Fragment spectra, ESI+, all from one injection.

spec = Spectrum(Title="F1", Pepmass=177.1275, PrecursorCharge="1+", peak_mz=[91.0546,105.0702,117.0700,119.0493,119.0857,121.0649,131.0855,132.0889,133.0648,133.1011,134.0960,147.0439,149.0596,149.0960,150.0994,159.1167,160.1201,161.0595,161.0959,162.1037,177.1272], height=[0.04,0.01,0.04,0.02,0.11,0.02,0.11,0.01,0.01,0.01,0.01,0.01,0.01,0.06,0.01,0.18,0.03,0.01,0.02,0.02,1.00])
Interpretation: Ion formula C12H17O+; adduct and structure open. RT 2.8 min.
Peak assignments: m/z 177.1272 precursor; m/z 161.0959 C11H13O+ (CH4 lost); m/z 159.1167 C12H15+ (H2O lost); m/z 149.0960 C10H13O+ (C2H4 lost); m/z 133.1011 C10H13+ (C2H4O lost); m/z 131.0855 C10H11+ (C2H6O lost); m/z 121.0649 C8H9O+ (C4H8 lost); m/z 119.0857 C9H11+ (C3H6O lost); m/z 119.0493 C8H7O+ (C4H10 lost); m/z 117.0700 C9H9+ (C3H8O lost); m/z 105.0702 C8H9+ (C4H8O lost); m/z 91.0546 C7H7+ (C5H10O lost)

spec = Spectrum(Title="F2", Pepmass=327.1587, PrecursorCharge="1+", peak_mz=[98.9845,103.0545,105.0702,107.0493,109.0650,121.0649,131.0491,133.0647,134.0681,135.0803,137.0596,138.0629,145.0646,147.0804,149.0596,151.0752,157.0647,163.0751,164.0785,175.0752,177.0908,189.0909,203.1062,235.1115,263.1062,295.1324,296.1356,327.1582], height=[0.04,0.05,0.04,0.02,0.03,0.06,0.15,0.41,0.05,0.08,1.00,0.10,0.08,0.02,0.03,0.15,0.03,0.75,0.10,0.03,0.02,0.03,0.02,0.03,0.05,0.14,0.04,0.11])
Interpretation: Ion formula C20H23O4+; adduct and structure open. RT 2.6 min.
Peak assignments: m/z 327.1582 precursor; m/z 295.1324 C19H19O3+ (CH4O lost); m/z 263.1062 C18H15O2+ (C2H8O2 lost); m/z 163.0751 C10H11O2+; m/z 151.0752 C9H11O2+; m/z 145.0646 C10H9O+; m/z 137.0596 C8H9O2+; m/z 133.0647 C9H9O+; m/z 131.0491 C9H7O+; m/z 121.0649 C8H9O+; m/z 103.0545 C8H7+

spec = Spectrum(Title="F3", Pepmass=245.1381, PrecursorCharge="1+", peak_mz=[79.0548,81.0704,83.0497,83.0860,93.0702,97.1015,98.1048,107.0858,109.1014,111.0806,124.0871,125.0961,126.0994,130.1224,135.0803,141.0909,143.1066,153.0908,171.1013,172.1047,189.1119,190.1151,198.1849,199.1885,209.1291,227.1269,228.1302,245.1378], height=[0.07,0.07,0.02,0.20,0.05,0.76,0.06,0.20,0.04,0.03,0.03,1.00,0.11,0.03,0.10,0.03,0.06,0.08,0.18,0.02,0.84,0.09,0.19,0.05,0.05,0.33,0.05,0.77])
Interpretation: Ion formula C12H21O5+; adduct and structure open. RT 2.7 min.
Peak assignments: m/z 245.1378 precursor; m/z 189.1119 C9H17O4+ (C3H4O lost); m/z 171.1013 C9H15O3+ (C3H6O2 lost); m/z 153.0908 C9H13O2+ (C3H8O3 lost); m/z 143.1066 C8H15O2+; m/z 107.0858 C8H11+; m/z 97.1015 C7H13+; m/z 93.0702 C7H9+; m/z 83.0860 C6H11+; m/z 81.0704 C6H9+; m/z 79.0548 C6H7+

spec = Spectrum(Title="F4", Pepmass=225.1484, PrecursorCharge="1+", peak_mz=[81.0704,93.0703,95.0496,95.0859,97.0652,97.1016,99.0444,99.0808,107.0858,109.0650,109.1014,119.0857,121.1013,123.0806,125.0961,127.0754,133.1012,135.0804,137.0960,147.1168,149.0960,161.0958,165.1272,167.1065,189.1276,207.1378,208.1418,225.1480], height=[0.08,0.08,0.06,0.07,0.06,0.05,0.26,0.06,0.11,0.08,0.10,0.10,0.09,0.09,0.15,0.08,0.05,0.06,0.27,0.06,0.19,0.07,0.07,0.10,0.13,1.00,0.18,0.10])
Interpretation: Ion formula C13H21O3+; adduct and structure open. RT 2.7 min.
Peak assignments: m/z 225.1480 precursor; m/z 207.1378 C13H19O2+ (H2O lost); m/z 189.1276 C13H17O+ (2 H2O lost); m/z 167.1065 C10H15O2+ (C3H6O lost); m/z 165.1272 C11H17O+ (C2H4O2 lost); m/z 161.0958 C11H13O+ (C2H8O2 lost); m/z 149.0960 C10H13O+ (C3H8O2 lost); m/z 147.1168 C11H15+ (C2H6O3 lost); m/z 137.0960 C9H13O+ (C4H8O2 lost); m/z 133.1012 C10H13+ (C3H8O3 lost); m/z 127.0754 C7H11O2+ (C6H10O lost); m/z 121.1013 C9H13+; m/z 119.0857 C9H11+; m/z 109.1014 C8H13+; m/z 109.0650 C7H9O+; m/z 107.0858 C8H11+; m/z 99.0808 C6H11O+; m/z 99.0444 C5H7O2+; m/z 97.1016 C7H13+; m/z 97.0652 C6H9O+; m/z 95.0859 C7H11+; m/z 95.0496 C6H7O+; m/z 93.0703 C7H9+; m/z 81.0704 C6H9+

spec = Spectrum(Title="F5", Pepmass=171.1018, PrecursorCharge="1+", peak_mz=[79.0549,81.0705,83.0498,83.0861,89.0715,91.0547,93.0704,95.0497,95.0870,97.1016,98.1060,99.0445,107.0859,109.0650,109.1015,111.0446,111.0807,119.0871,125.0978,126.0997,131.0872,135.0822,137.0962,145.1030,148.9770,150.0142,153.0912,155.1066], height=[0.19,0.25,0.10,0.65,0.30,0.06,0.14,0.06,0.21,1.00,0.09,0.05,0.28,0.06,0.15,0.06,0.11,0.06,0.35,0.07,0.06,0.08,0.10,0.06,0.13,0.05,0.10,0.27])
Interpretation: Ion formula C9H15O3+; adduct and structure open. RT 2.9 min.
Structure candidates for C9H14O3 [M+H]+, most likely first: 3-butyl-3-methyloxolane-2,5-dione, CCCCC1(C)CC(=O)OC1=O: 6%; 4-butyloxane-2,6-dione, CCCCC1CC(=O)OC(=O)C1: 4%; other: 90%
Peak assignments: m/z 153.0912 C9H13O2+ (H2O lost); m/z 111.0807 C7H11O+ (C2H4O2 lost); m/z 111.0446 C6H7O2+ (C3H8O lost); m/z 109.1015 C8H13+ (CH2O3 lost); m/z 109.0650 C7H9O+ (C2H6O2 lost); m/z 107.0859 C8H11+ (CH2O2 + H2O lost); m/z 99.0445 C5H7O2+ (C4H8O lost); m/z 97.1016 C7H13+ (C2H2O3 lost); m/z 95.0497 C6H7O+ (C3H8O2 lost); m/z 93.0704 C7H9+ (C2H6O3 lost); m/z 91.0547 C7H7+ (C2H8O3 lost); m/z 83.0861 C6H11+ (C3H4O3 lost); m/z 83.0498 C5H7O+ (C4H8O2 lost); m/z 81.0705 C6H9+ (C3H6O3 lost); m/z 79.0549 C6H7+ (C3H8O3 lost)

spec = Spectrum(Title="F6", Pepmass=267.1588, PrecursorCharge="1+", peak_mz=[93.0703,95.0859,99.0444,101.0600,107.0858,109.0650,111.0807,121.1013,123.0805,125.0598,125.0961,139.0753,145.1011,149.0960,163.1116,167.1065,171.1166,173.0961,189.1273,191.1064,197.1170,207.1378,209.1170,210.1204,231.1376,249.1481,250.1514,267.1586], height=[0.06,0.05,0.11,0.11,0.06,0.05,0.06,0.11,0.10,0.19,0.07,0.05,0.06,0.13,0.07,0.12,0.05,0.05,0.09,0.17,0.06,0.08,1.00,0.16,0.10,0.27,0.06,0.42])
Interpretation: Ion formula C15H23O4+; adduct and structure open. RT 2.7 min.
Peak assignments: m/z 267.1586 precursor; m/z 249.1481 C15H21O3+ (H2O lost); m/z 231.1376 C15H19O2+ (2 H2O lost); m/z 209.1170 C12H17O3+ (C3H6O lost); m/z 207.1378 C13H19O2+ (C2H4O2 lost); m/z 197.1170 C11H17O3+ (C4H6O lost); m/z 191.1064 C12H15O2+ (C3H8O2 lost); m/z 189.1273 C13H17O+ (C2H6O3 lost); m/z 173.0961 C12H13O+ (C3H10O3 lost); m/z 171.1166 C13H15+ (C2H8O4 lost); m/z 167.1065 C10H15O2+; m/z 163.1116 C11H15O+; m/z 149.0960 C10H13O+; m/z 145.1011 C11H13+; m/z 139.0753 C8H11O2+; m/z 125.0598 C7H9O2+; m/z 121.1013 C9H13+; m/z 111.0807 C7H11O+; m/z 109.0650 C7H9O+; m/z 107.0858 C8H11+; m/z 101.0600 C5H9O2+; m/z 99.0444 C5H7O2+; m/z 95.0859 C7H11+; m/z 93.0703 C7H9+

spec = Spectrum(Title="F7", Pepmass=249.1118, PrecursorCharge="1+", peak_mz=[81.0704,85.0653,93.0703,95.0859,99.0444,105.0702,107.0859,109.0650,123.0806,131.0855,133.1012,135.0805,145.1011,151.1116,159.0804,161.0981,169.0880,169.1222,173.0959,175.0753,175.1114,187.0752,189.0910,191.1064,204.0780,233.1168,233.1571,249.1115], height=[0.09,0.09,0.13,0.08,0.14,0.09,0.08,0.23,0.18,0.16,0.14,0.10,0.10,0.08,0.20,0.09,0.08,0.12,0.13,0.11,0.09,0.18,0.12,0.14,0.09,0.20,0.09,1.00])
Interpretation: Ion formula C14H17O4+; adduct and structure open. RT 2.6 min.
Peak assignments: m/z 249.1115 precursor; m/z 204.0780 C12H12O3+•; m/z 191.1064 C12H15O2+ (C2H2O2 lost); m/z 189.0910 C12H13O2+ (C2H4O2 lost); m/z 187.0752 C12H11O2+ (C2H6O2 lost); m/z 175.1114 C12H15O+ (C2H2O3 lost); m/z 175.0753 C11H11O2+ (C3H6O2 lost); m/z 173.0959 C12H13O+ (C2H4O3 lost); m/z 159.0804 C11H11O+ (C3H6O3 lost); m/z 151.1116 C10H15O+ (C4H2O3 lost); m/z 145.1011 C11H13+; m/z 133.1012 C10H13+; m/z 131.0855 C10H11+; m/z 109.0650 C7H9O+; m/z 107.0859 C8H11+; m/z 105.0702 C8H9+; m/z 99.0444 C5H7O2+; m/z 95.0859 C7H11+; m/z 93.0703 C7H9+; m/z 85.0653 C5H9O+; m/z 81.0704 C6H9+

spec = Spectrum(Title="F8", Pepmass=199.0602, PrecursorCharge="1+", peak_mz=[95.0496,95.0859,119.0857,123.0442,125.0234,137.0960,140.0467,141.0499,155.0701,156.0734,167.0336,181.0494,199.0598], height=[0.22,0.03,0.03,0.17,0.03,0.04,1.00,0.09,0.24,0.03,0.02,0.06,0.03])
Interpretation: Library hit: Syringic acid; C9H10O5; [M+H]+; COc1cc(C(=O)O)cc(OC)c1O. Class: Benzene and substituted derivatives. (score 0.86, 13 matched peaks). RT 2.6 min.
Peak assignments: m/z 199.0598 precursor; m/z 181.0494 C9H9O4+ (H2O lost); m/z 167.0336 C8H7O4+ (CH4O lost); m/z 155.0701 C8H11O3+ (CO2 lost); m/z 140.0467 C7H8O3+•; m/z 125.0234 C6H5O3+ (C3H6O2 lost); m/z 123.0442 C7H7O2+ (C2H4O3 lost); m/z 95.0496 C6H7O+

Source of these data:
Listed for the study as a whole: Homo sapiens, environmental samples
Mass spectrometer: Orbitrap (Q-Exactive)
Preparation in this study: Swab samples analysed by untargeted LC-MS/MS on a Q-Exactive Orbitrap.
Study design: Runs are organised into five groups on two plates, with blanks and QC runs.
Run details: material: swab
